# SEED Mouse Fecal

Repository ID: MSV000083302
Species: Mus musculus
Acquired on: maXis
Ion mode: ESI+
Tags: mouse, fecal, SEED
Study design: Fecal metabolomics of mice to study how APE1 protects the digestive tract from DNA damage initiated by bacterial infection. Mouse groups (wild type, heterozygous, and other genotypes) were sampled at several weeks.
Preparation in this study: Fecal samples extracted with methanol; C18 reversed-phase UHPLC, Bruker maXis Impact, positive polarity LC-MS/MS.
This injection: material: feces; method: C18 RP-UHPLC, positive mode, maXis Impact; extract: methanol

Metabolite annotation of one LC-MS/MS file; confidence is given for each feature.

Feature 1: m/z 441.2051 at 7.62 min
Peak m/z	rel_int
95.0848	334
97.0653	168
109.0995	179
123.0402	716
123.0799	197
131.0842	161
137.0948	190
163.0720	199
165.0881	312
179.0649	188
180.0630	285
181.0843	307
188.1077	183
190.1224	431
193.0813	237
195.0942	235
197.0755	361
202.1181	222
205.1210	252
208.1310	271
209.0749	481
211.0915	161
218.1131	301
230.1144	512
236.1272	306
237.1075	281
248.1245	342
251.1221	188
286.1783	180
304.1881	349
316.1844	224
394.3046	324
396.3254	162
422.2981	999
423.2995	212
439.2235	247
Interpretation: No annotation.

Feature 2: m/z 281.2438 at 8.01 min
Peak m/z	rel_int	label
67.0535	160	C5H7+
69.0703	244	C5H9+
79.0538	238	C6H7+
81.0693	534	C6H9+
83.0849	454	C6H11+
91.0532	415	C7H7+
93.0688	406	C7H9+
95.0842	999	C7H11+
97.0639	235	C6H9O+
97.0999	457	C7H13+
105.0685	382	C8H9+
107.0846	401	C8H11+
109.0638	122	C7H9O+
109.0999	538	C8H13+
111.0785	99	C7H11O+
111.1156	150	C8H15+
119.0841	542	C9H11+
121.0998	446	C9H13+
123.0773	130
123.1152	330	C9H15+
125.0944	90	C8H13O+
133.0992	564	C10H13+
135.1150	316	C10H15+
137.0935	174	C9H13O+
147.1150	523	C11H15+
149.1302	205	C11H17+
151.1102	102	C10H15O+
151.1453	86
161.1300	245
163.1462	163	C12H19+
165.1250	111	C11H17O+
165.1630	77	C12H21+
175.1460	239
189.1603	102
245.2241	137	C18H29+ (2 H2O lost)
263.2328	97	C18H31O+ (H2O lost)
Interpretation: Composition C18H33O2+; not identified further. Class: Fatty Acyls.

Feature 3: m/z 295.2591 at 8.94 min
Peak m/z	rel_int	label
67.0547	225	C5H7+
69.0695	208	C5H9+
79.0521	170	C6H7+
81.0694	699	C6H9+
83.0845	397	C6H11+
85.0641	112	C5H9O+
91.0533	307	C7H7+
93.0682	302	C7H9+
95.0843	999	C7H11+
97.0628	112	C6H9O+
97.0989	341	C7H13+
105.0680	551	C8H9+
107.0846	550	C8H11+
109.0635	118	C7H9O+
109.0997	479	C8H13+
119.0838	373	C9H11+
120.0885	129
121.0989	523	C9H13+
123.0779	151	C8H11O+
123.1151	371	C9H15+
125.0942	195	C8H13O+
133.0989	492	C10H13+
135.1140	266
137.0948	212	C9H13O+
147.1132	474
149.1306	162	C11H17+
161.1304	286	C12H17+
163.1452	155
165.1616	123	C12H21+
175.1456	246
179.0663	165
189.1588	122
237.1065	332
245.2219	418
263.2319	229
293.1325	198
Interpretation: Composition C19H35O2+; not identified further.

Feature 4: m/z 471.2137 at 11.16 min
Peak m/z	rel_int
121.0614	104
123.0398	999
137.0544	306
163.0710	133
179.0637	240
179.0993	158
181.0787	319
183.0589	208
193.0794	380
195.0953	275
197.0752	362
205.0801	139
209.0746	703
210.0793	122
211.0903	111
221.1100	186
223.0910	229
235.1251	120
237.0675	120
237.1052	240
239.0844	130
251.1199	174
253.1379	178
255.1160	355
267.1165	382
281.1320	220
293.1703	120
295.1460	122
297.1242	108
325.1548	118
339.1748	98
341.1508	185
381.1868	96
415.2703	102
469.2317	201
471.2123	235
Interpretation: Unknown.

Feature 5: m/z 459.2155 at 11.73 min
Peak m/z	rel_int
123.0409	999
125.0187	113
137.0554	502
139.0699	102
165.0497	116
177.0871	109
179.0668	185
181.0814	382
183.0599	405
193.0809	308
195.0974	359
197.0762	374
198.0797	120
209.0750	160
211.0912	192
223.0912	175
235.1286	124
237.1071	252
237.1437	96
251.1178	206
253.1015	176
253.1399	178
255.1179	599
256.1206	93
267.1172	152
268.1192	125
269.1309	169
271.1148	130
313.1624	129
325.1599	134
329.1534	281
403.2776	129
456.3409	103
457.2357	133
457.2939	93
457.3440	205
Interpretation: Unassigned.

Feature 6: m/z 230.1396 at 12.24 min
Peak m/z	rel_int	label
66.0340	50	C4H4N+
96.9389	41
107.0611	300	C6H7N2+
118.9669	102
124.0871	605	C6H10N3+
125.0865	61
128.9617	108
129.9624	45
132.9505	48
148.0860	485	C8H10N3+ (C4H6N2 lost)
149.0818	156	C7H9N4+ (C5H7N lost)
172.0896	101
189.1110	122	C10H13N4+ (C2H3N lost)
230.1388	999	C12H16N5+ (precursor)
Interpretation: Composition C12H16N5+; not identified further. Class: Diazines.
